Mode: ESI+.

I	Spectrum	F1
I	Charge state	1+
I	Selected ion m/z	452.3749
'452.3760': 64.65 <C27H50NO4+ (precursor)>
'361.2509': 4.10
'291.2776': 3.95
'282.2787': 7.56 <C18H36NO+>
'215.2159': 7.70
'199.1851': 3.50
'197.1978': 3.64
'144.1019': 4.79 <C7H14NO2+>
'133.0812': 5.06
'121.1011': 7.16 <C9H13+>
'113.0408': 3.30
'111.1164': 5.54 <C8H15+>
'97.1013': 4.55 <C7H13+>
'95.0853': 5.57 <C7H11+>
'93.0726': 3.54
'86.0304': 5.98
'85.0277': 100.00 <C4H5O2+>
'83.0857': 8.81 <C6H11+>
'81.0735': 4.24
'71.0839': 5.20
'69.0704': 11.31 <C5H9+>
'67.0541': 4.78 <C5H7+>
'60.0796': 31.64
'57.0692': 7.10 <C4H9+>
Call: Composition C27H50NO4+; not identified further. It comes off at 15.8 min.

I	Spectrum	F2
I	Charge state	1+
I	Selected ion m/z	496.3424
'496.3381': 16.98 <C24H51NO7P+ (precursor)>
'479.3228': 4.53
'478.3345': 6.93
'395.2640': 3.93
'313.2695': 3.95
'197.1493': 3.63
'185.0763': 12.11
'184.0735': 100.00 <C5H15NO4P+>
'105.1086': 8.78
'104.1070': 52.39 <C5H14NO+>
'87.1025': 4.20
'86.0944': 12.25
'85.0261': 3.58
'60.0825': 4.17
Call: [M+H]+ of LPC 16:0, C24H50NO7P (rule-based lipid annotation). It comes off at 15.9 min.

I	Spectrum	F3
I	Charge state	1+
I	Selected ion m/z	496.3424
'496.3406': 30.18 <C24H51NO7P+ (precursor)>
'479.3308': 6.65
'478.3342': 3.92
'255.2280': 4.53
'185.0782': 11.55
'184.0739': 95.56 <C5H15NO4P+>
'182.1935': 4.89
'124.9998': 4.96 <C2H6O4P+>
'124.0693': 3.34
'104.1062': 100.00 <C5H14NO+>
'89.0595': 6.88
'85.0293': 3.50
'83.0832': 3.22
Call: [M+H]+ of LPC 16:0, C24H50NO7P (rule-based lipid annotation). It comes off at 15.9 min.

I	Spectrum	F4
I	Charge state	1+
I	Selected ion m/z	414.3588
'414.3603': 35.91 <C24H48NO4+ (precursor)>
'253.2527': 3.48
'144.1015': 4.74 <C7H14NO2+>
'86.0325': 5.12
'85.0286': 100.00 <C4H5O2+>
'60.0802': 19.67 <C3H10N+>
Call: Composition C24H48NO4+; not identified further. It comes off at 16.0 min.

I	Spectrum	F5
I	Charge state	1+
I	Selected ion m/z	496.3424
'496.3360': 14.31 <C24H51NO7P+ (precursor)>
'479.3260': 4.86
'478.3160': 3.22
'185.0742': 5.91
'184.0737': 100.00 <C5H15NO4P+>
'105.1086': 3.27
'104.1070': 84.03 <C5H14NO+>
'87.0443': 4.74 <C4H7O2+>
'86.0958': 10.71 <C5H12N+>
'60.0798': 3.16
Call: Fragments are those of a lysophosphatidylcholine. Mass fits LPC 16:0, C24H50NO7P, as [M+H]+. It comes off at 16.4 min.

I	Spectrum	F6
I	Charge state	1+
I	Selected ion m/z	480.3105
'341.2955': 6.23
'340.2963': 20.48
'339.2906': 100.00 <C21H39O3+>
'309.2898': 4.70
'308.2943': 5.37 <C20H38NO+>
'283.1754': 27.95
'265.2530': 9.35 <C18H33O+>
'248.2359': 3.41
'247.2451': 3.58
'216.0718': 3.12
'195.1254': 6.45
'184.0719': 4.07
'177.1145': 5.94
'135.1218': 5.02
'133.0858': 47.19 <C6H13O3+>
'111.1165': 4.20 <C8H15+>
'97.0988': 4.79
'95.0886': 6.41
'91.0717': 3.78
'89.0588': 45.61 <C4H9O2+>
'83.0828': 5.56
'81.0672': 4.26
'71.0849': 8.92 <C5H11+>
'69.0684': 5.36
'58.0710': 3.16
'57.0696': 11.18 <C4H9+>
'57.0322': 7.44
'55.0548': 4.76 <C4H7+>
Call: Level 3: LPE 18:1 | C23H46NO7P | [M+H]+. It comes off at 16.4 min.

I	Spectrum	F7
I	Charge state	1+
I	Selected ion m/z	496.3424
'496.3427': 11.96 <C24H51NO7P+ (precursor)>
'478.3335': 4.86
'314.2691': 4.24 <C18H36NO3+>
'258.1124': 3.59
'185.0766': 3.12
'184.0747': 100.00 <C12H10NO+>
'104.1070': 60.69 <C5H14NO+>
'86.0966': 4.49 <C5H12N+>
'85.0274': 7.75
'60.0812': 3.03
Call: lysophosphatidylcholine; LPC 16:0; C24H50NO7P; [M+H]+. It comes off at 16.5 min.

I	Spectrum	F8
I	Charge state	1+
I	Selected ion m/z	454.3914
'454.3903': 45.36 <C27H52NO4+ (precursor)>
'395.3143': 4.79 <C24H43O4+>
'314.2804': 12.71
'313.2727': 33.91 <C19H37O3+>
'282.2787': 6.26 <C18H36NO+>
'227.1239': 3.75
'209.1834': 6.00
'178.1659': 3.23
'144.0942': 4.20
'86.0298': 7.98
'85.0998': 4.73
'85.0285': 100.00 <C4H5O2+>
'71.0868': 3.06
'62.0583': 6.32
'60.0806': 22.36 <C3H10N+>
'57.0692': 5.33 <C4H9+>
Call: Lipid: CAR 20:1 (C27H51NO4, [M+H]+). It comes off at 16.8 min.

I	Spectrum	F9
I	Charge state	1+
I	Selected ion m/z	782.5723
'782.5714': 100.00 <C44H81NO8P+ (precursor)>
'740.9672': 0.71
'184.0722': 6.66 <C9H12O4+•>
'166.0585': 0.61
Call: Composition C44H81NO8P+; not identified further. It comes off at 17.4 min.

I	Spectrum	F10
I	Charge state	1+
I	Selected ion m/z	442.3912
'442.3902': 59.86 <C26H52NO4+ (precursor)>
'384.3682': 3.94
'383.3172': 11.82 <C23H43O4+>
'333.2894': 3.57
'281.2865': 5.41
'126.1374': 4.87
'99.0435': 7.29 <C5H7O2+>
'86.0322': 3.62
'85.0273': 100.00
'73.0269': 6.20
'60.0805': 18.43 <C3H10N+>
'57.0713': 4.85
Call: Fragments are those of a acylcarnitine. Mass fits CAR 19:0, C26H51NO4, as [M+H]+. It comes off at 17.6 min.

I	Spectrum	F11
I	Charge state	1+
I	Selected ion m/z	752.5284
'752.5229': 29.44 <C40H76NNaO8P+ (precursor)>
'695.4432': 3.33
'694.4485': 12.03
'693.4481': 33.37 <C37H67NaO8P+>
'611.5416': 3.96
'571.4570': 3.42
'570.4576': 10.47
'569.4537': 30.32
'548.4647': 3.55
'547.4669': 6.06
'504.3257': 3.10
'392.2857': 3.90
'389.2979': 3.80
'361.2755': 13.07
'184.0738': 100.00
'146.9816': 53.66 <C2H5NaO4P+>
'129.0544': 3.56
'117.0674': 4.93
'95.0826': 3.88
'93.0692': 5.80 <C7H9+>
'86.0965': 21.96 <C5H12N+>
'81.0703': 3.35
'69.0329': 3.46
Call: Composition C40H76NNaO8P+; not identified further. It comes off at 17.7 min.

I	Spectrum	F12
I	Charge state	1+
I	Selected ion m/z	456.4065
'456.4050': 48.73 <C27H54NO4+ (precursor)>
'397.3323': 14.04 <C24H45O4+>
'230.2473': 5.03 <C14H32NO+>
'144.1021': 4.73 <C7H14NO2+>
'123.1149': 3.64
'85.0284': 100.00 <C4H5O2+>
'83.0838': 3.42
'77.9988': 3.49
'71.0845': 4.44
'60.0805': 16.49 <C3H10N+>
Call: CAR 20:0, C27H53NO4, [M+H]+; acylcarnitine by its class-specific fragments. It comes off at 18.6 min.

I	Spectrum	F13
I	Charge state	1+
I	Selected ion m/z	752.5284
'752.5222': 25.78 <C40H76NNaO8P+ (precursor)>
'695.4606': 6.62 <C37H69NaO8P+>
'694.4539': 14.79 <C37H68NaO8P+•>
'693.4466': 20.91 <C37H67NaO8P+>
'611.5413': 4.92
'570.4542': 8.62
'569.4534': 27.54
'547.4651': 6.73
'393.2963': 3.10
'392.2920': 3.08
'362.2744': 7.01
'361.2737': 9.96 <C23H37O3+>
'237.2173': 3.55
'187.1481': 3.80
'184.0735': 100.00
'147.1193': 4.29
'146.9826': 43.33 <C2H5NaO4P+>
'87.1016': 3.16
'86.0961': 17.11 <C5H12N+>
'85.0999': 3.49
'82.0717': 5.44
'81.0690': 6.60 <C6H9+>
'57.0686': 3.43
Call: Composition C40H76NNaO8P+; not identified further. Likely class: Glycerophospholipids. It comes off at 20.0 min.

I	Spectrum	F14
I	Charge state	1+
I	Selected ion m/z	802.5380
'802.5344': 5.03 <C44H78NNaO8P+ (precursor)>
'746.4781': 6.30
'745.4764': 17.00 <C41H71NaO8P+>
'744.4628': 3.38
'743.4644': 7.76 <C41H69NaO8P+>
'622.4866': 5.66
'621.4810': 20.32
'620.4766': 3.97
'619.4682': 6.51
'599.5024': 3.57
'184.0740': 100.00
'146.9816': 15.31 <C2H5NaO4P+>
'86.0963': 13.18 <C5H12N+>
Call: Composition C44H78NNaO8P+; not identified further. It comes off at 20.0 min.

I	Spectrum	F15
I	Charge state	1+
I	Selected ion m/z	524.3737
'524.3745': 14.58 <C26H55NO7P+ (precursor)>
'506.3675': 6.33
'341.3001': 3.16
'339.2913': 3.48
'185.0800': 4.45
'184.0744': 100.00
'104.1065': 41.11 <C5H14NO+>
'86.0973': 4.33 <C5H12N+>
'58.0631': 3.81
Call: Level 3: LPC 18:0 | C26H54NO7P | [M+H]+. It comes off at 22.4 min.

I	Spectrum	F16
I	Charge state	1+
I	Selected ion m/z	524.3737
'524.3718': 14.14 <C26H55NO7P+ (precursor)>
'506.3608': 5.58 <C26H53NO6P+>
'341.3059': 3.15
'185.0790': 5.33
'184.0741': 100.00 <C5H15NO4P+>
'105.1103': 3.85
'104.1069': 54.93 <C5H14NO+>
'86.0960': 4.38 <C5H12N+>
Call: [M+H]+ of LPC 18:0, C26H54NO7P (rule-based lipid annotation). It comes off at 22.9 min.

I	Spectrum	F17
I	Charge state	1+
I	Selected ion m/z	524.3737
'524.3721': 19.87 <C26H55NO7P+ (precursor)>
'506.3590': 4.39 <C26H53NO6P+>
'185.0776': 4.50
'184.0741': 100.00 <C5H15NO4P+>
'105.1109': 5.49
'104.1073': 63.67 <C5H14NO+>
'86.0967': 8.06 <C5H12N+>
Call: Lipid: LPC 18:0 (C26H54NO7P, [M+H]+). It comes off at 22.9 min.

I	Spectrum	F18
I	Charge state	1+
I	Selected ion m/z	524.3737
'524.3719': 15.21 <C26H55NO7P+ (precursor)>
'507.3626': 3.29
'506.3630': 3.87
'185.0758': 4.43
'184.0741': 100.00 <C5H15NO4P+>
'105.1093': 4.19
'104.1069': 61.87 <C5H14NO+>
'86.0948': 7.03
Call: Level 3: LPC 18:0 | C26H54NO7P | [M+H]+. It comes off at 23.4 min.

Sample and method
Source: Homo sapiens
Acquired on: 6545 Q-TOF LC/MS
Material: lung cancer cell lysate
Strain: A549
Treatment: DRB18
Time: 48 hours
Dose: 10 uM
Data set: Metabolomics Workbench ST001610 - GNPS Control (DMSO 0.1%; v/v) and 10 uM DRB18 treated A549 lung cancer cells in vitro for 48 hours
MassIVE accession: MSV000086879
